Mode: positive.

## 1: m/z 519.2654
≤ 5 %: 165.1022 [C9H13N2O+]. 5–20 %: 186.0760 [C8H12NO4+], 200.0916 [C9H14NO4+], 219.1339 [C9H19N2O4+], 302.1428, 318.2022 [C14H28N3O5+], 319.2055. > 20 %: 201.1232, 283.1287 [C13H19N2O5+], 301.1393 [C13H21N2O6+].
Ion C22H39N4O10+, likely [M+H]+ of C22H38N4O10; structure open. (p = 0.94). Elutes at 2.5 min.
Candidates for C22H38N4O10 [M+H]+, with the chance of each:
  22% O=C(O)CCC(=O)NCCCCCN(O)C(=O)CCC(=O)NCCCCCN(O)C(=O)CCC(=O)O (in silico)
  78% something else

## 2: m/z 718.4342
5–20 %: 100.0757 [C5H10NO+], 182.0813 [C9H12NO3+], 301.1392, 400.2077 [C18H30N3O7+]. > 20 %: 200.0917 [C9H14NO4+], 201.1233, 319.2340 [C14H31N4O4+], 401.2395, 519.3501, 718.4348 [C32H60N7O11+ precursor].
Ion C32H60N7O11+, likely [M+H]+ of C32H59N7O11; structure open. (p = 0.94). Elutes at 2.6 min.

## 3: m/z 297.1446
5–20 %: 193.1053, 209.1284 [C11H17N2O2+ (loss of C3H4O3)], 251.1390 [C13H19N2O3+ (loss of CH2O2)], 279.1338 [C14H19N2O4+ (loss of H2O)], 297.1446 [C14H21N2O5+ precursor]. > 20 %: 134.0964 [C9H12N+], 192.1019 [C11H14NO2+], 197.1285 [C10H17N2O2+], 239.1390 [C12H19N2O3+ (loss of C2H2O2)], 255.1339 [C12H19N2O4+ (loss of C2H2O)].
Ion C14H21N2O5+, likely [M+H]+ of C14H20N2O5; structure open. (p = 0.99). Elutes at 2.6 min.
Candidates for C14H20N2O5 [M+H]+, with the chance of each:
  11% CC(=O)NC(CCCCn1cccc1C(=O)CO)C(=O)O (in silico)
  3% CC(=O)NC(CCCCn1c(C=O)ccc1CO)C(=O)O (in silico)
  86% something else

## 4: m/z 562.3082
≤ 5 %: 202.1266, 401.2391. 5–20 %: 144.1018 [C7H14NO2+], 165.1021 [C9H13N2O+], 187.1075 [C8H15N2O3+], 229.1181 [C10H17N2O4+], 244.1372. > 20 %: 201.1231, 243.1337 [C11H19N2O4+], 320.1813 [C13H26N3O6+].
Ion C24H44N5O10+, likely [M+H]+ of C24H43N5O10; structure open. (p = 0.91). Elutes at 2.7 min.
Candidates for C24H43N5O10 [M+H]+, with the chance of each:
  21% CC(=O)N(O)CCCCCNC(=O)CCC(=O)N(O)CCCCCNC(=O)CCC(=O)N(O)CCCC(=O)O (in silico)
  79% something else

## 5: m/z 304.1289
≤ 5 %: 100.0392, 130.0651, 132.0807, 160.0949. 5–20 %: 146.0600 [C9H8NO+], 187.0865 [C11H11N2O+], 189.0737. > 20 %: 159.0916 [C10H11N2+], 188.0704 [C11H10NO2+], 205.0970 [C11H13N2O2+ (loss of C4H5NO2)].
Ion C15H18N3O4+, likely [M+H]+ of C15H17N3O4; structure open. Class: Carboxylic acids and derivatives. (p = 0.97). Elutes at 2.7 min.
Candidates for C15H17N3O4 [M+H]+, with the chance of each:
  18% CC(=O)NCC(=O)NC(Cc1c[nH]c2ccccc12)C(=O)O (in silico)
  82% something else

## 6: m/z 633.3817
5–20 %: 115.0389 [C5H7O3+], 183.1128 [C9H15N2O2+], 233.1496 [C10H21N2O4+], 283.1287, 433.2656 [C19H37N4O7+]. > 20 %: 201.1232, 315.1549, 319.2339 [C14H31N4O4+], 401.2394, 633.3815 [C28H53N6O10+ precursor].
Ion C28H53N6O10+, likely [M+H]+ of C28H52N6O10; structure open. Class: Fatty Acyls. (p = 0.99). Elutes at 2.7 min.

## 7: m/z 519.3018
5–20 %: 100.0392 [C4H6NO2+], 100.0756 [C5H10NO+], 168.1019 [C9H14NO2+], 301.1393 [C13H21N2O6+], 320.2179 [C14H30N3O5+]. > 20 %: 186.1124 [C9H16NO3+], 200.0916 [C9H14NO4+], 201.1232, 334.1971 [C14H28N3O6+], 386.2284 [C18H32N3O6+].
Ion C23H43N4O9+, likely [M+H]+ of C23H42N4O9; structure open. (p = 0.99). Elutes at 2.7 min.
Candidates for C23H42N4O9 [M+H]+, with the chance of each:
  13% O=C(O)CCCCN(O)C(=O)CCC(=O)NCCCCCN(O)C(=O)CCC(=O)NCCCCCO (in silico)
  87% something else

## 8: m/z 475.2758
≤ 5 %: 102.0913 [C5H12NO+], 183.1127, 202.1266. 5–20 %: 158.1175 [C8H16NO2+], 165.1022 [C9H13N2O+], 258.1530, 301.1392 [C13H21N2O6+]. > 20 %: 201.1232, 219.1339 [C9H19N2O4+], 257.1494 [C12H21N2O4+].
Ion C21H39N4O8+, likely [M+H]+ of C21H38N4O8; structure open. Class: Fatty Acyls. (p = 0.94). Elutes at 2.8 min.
Candidates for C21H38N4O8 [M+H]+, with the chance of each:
  13% CCC(=O)N(O)CCCCCNC(=O)CCC(=O)N(O)CCCCCNC(=O)CCC(=O)O (in silico)
  3% CCC(=O)NCCCCCN(O)C(=O)CCC(=O)NCCCCCN(O)C(=O)CCC(=O)O (in silico)
  84% something else

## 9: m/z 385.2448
5–20 %: 100.0393 [C4H6NO2+], 183.1127 [C9H15N2O2+], 186.1124 [C9H16NO3+], 367.2337 [C18H31N4O4+ (loss of H2O)]. > 20 %: 168.1019 [C9H14NO2+], 185.1284 [C9H17N2O2+], 201.1232, 267.1339 [C13H19N2O4+], 280.0603, 385.2445 [C18H33N4O5+ precursor].
The ion is C18H33N4O5+. May be an in-source fragment. (p = 0.98). Elutes at 2.8 min.

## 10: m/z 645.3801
5–20 %: 165.1022 [C9H13N2O+], 185.1283 [C9H17N2O2+], 202.1266, 219.1339 [C9H19N2O4+], 402.2426. > 20 %: 201.1232, 227.1389 [C11H19N2O3+], 244.1291 [C10H18N3O4+], 401.2393, 419.2498 [C18H35N4O7+].
Ion C29H53N6O10+, likely [M+H]+ of C29H52N6O10; structure open. (p = 0.93). Elutes at 2.8 min.
Candidates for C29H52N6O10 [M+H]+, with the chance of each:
  22% CC(=O)NCCCCCNC(=O)CCC(=O)N(O)CCCCCNC(=O)CCC(=O)N(O)CCCCCNC(=O)CCC(=O)O (in silico)
  5% CC(=O)N(O)CCCCCNC(=O)CCC(=O)N(O)CCCCCNC(=O)CCC(=O)N(O)CCCCCNC(=O)CCC=O
  73% something else

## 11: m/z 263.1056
5–20 %: 102.0372 [C4H8NS+], 114.0372 [C5H8NS+], 120.0477 [C4H10NOS+], 131.0637 [C5H11N2S+], 132.0477 [C5H10NOS+], 219.1161 [C9H19N2O2S+ (loss of CO2)], 263.1059 [C10H19N2O4S+ precursor]. > 20 %: 142.0862 [C7H12NO2+], 149.0743 [C5H13N2OS+], 245.0378.
The ion is C10H19N2O4S+. (p = 0.93). Elutes at 2.8 min.

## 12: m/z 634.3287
≤ 5 %: 154.0861 [C8H12NO2+], 183.1127 [C9H15N2O2+]. 5–20 %: 165.1022 [C9H13N2O+], 202.1266, 302.1427, 401.2392. > 20 %: 201.1232, 283.1286 [C13H19N2O5+], 301.1392 [C13H21N2O6+], 334.1970 [C14H28N3O6+].
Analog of MFO-1 (CC(=O)N(O)CCCCCNC(=O)CCC(=O)N(O)CCCCCNC(=O)CCC(=O)N(O)CCCCC(=O)O); mass difference +58.0055, +C2H2O2. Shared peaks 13, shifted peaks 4. So [M+H]+ of C27H47N5O12. The formula is firmer than the structure. Elutes at 2.9 min.

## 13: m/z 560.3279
5–20 %: 144.1019 [C7H14NO2+], 165.1022 [C9H13N2O+], 202.1268, 244.1374, 266.1068, 283.1287 [C13H19N2O5+], 318.2023 [C14H28N3O5+], 401.2393 [C18H33N4O6+]. > 20 %: 201.1232, 243.1339 [C11H19N2O4+].
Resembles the [M+H]+ spectrum of MFO-1 (CC(=O)N(O)CCCCCNC(=O)CCC(=O)N(O)CCCCCNC(=O)CCC(=O)N(O)CCCCC(=O)O, m/z 576.3239); the precursor differs by -O. (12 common, 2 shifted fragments) Ion C25H46N5O9+, neutral C25H45N5O9. The formula is firmer than the structure. Elutes at 3.0 min.

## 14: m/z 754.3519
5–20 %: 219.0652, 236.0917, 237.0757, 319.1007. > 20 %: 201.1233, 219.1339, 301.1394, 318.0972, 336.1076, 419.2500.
Not annotated. Elutes at 3.0 min.

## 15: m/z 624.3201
5–20 %: 592.2952 [C26H43N5NaO9+ (loss of CH4O)]. > 20 %: 106.0627 [C5H9NNa+], 223.1053 [C9H16N2NaO3+], 323.2053, 423.2213, 424.2022, 523.2374, 523.3210, 524.3035 [C23H43N5NaO7+], 606.3113 [C27H45N5NaO9+ (loss of H2O)].
Ion C27H47N5NaO10+, likely [M+Na]+ of C27H47N5O10; structure open. (p = 0.94). Elutes at 3.1 min.
Candidates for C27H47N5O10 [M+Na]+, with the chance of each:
  46% O=C1CCC(=O)N(O)CCCCCNC(=O)CCC(=O)N(O)CCCCCOC(=O)CCC(=O)N(O)CCCCCN1
  54% something else

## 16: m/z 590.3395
≤ 5 %: 158.1176 [C8H16NO2+], 183.1128 [C9H15N2O2+], 457.2654 [C21H37N4O7+]. 5–20 %: 165.1022 [C9H13N2O+], 202.1267, 258.1530, 401.2393. > 20 %: 201.1232, 257.1494 [C12H21N2O4+], 334.1971 [C14H28N3O6+].
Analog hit: MFO-1 | CC(=O)N(O)CCCCCNC(=O)CCC(=O)N(O)CCCCCNC(=O)CCC(=O)N(O)CCCCC(=O)O | [M+H]+ | delta +14.0157 | +CH2. 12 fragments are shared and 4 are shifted. So [M+H]+ of C26H47N5O10. The formula is firmer than the structure. Elutes at 3.1 min.

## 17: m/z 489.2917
≤ 5 %: 196.0604 [C9H10NO4+], 202.1267, 272.1685, 301.1392 [C13H21N2O6+]. 5–20 %: 165.1022 [C9H13N2O+], 219.1340 [C9H19N2O4+], 233.1496 [C10H21N2O4+], 257.1495 [C12H21N2O4+]. > 20 %: 201.1233, 271.1652 [C13H23N2O4+].
Ion C22H41N4O8+, likely [M+H]+ of C22H40N4O8; structure open. Class: Fatty Acyls. (p = 0.99). Elutes at 3.1 min.
Candidates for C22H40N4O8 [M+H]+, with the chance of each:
  12% CCCC(=O)N(O)CCCCCNC(=O)CCC(=O)N(O)CCCCCNC(=O)CCC(=O)O (in silico)
  88% something else

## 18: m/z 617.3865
5–20 %: 243.1340, 245.1284 [C14H17N2O2+], 283.1288, 301.1394, 401.2395 [C18H33N4O6+]. > 20 %: 200.0917 [C9H14NO4+], 201.1233, 217.1336 [C13H17N2O+], 257.1495, 361.2445 [C16H33N4O5+].
Ion C28H53N6O9+, likely [M+H]+ of C28H52N6O9; structure open. Class: Fatty Acyls. (p = 0.96). Elutes at 3.1 min.

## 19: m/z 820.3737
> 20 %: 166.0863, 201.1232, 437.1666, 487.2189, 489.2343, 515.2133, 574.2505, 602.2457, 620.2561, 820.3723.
No confident match or formula. Elutes at 3.2 min.

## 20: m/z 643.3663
5–20 %: 144.1019 [C7H14NO2+], 165.1022 [C9H13N2O+], 166.0863 [C9H12NO2+], 183.1128 [C9H15N2O2+], 283.1287, 402.2428, 443.2497 [C20H35N4O7+]. > 20 %: 201.1232, 243.1339 [C11H19N2O4+], 401.2393.
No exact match. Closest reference: desmethylenylnocardamine, O=C1CCC(=O)N(O)CCCCCNC(=O)CCC(=O)N(O)CCCCNC(=O)CCC(=O)N(O)CCCCCN1 ([M+H]+ 587.3399), shifted by +56.0262 (+C3H4O). 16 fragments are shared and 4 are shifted. Ion C29H51N6O10+, neutral C29H50N6O10. The link is tentative. Elutes at 3.3 min.

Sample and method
Organism: Streptomyces sp.
Acquired on: Q Exactive
Preparation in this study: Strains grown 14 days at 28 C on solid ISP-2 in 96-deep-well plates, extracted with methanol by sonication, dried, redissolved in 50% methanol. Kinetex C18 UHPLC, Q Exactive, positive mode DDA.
Medium: ISP-2 agar
Method: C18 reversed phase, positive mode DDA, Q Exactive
Extract: methanol
Material: culture extract
Time: 14 days
Project: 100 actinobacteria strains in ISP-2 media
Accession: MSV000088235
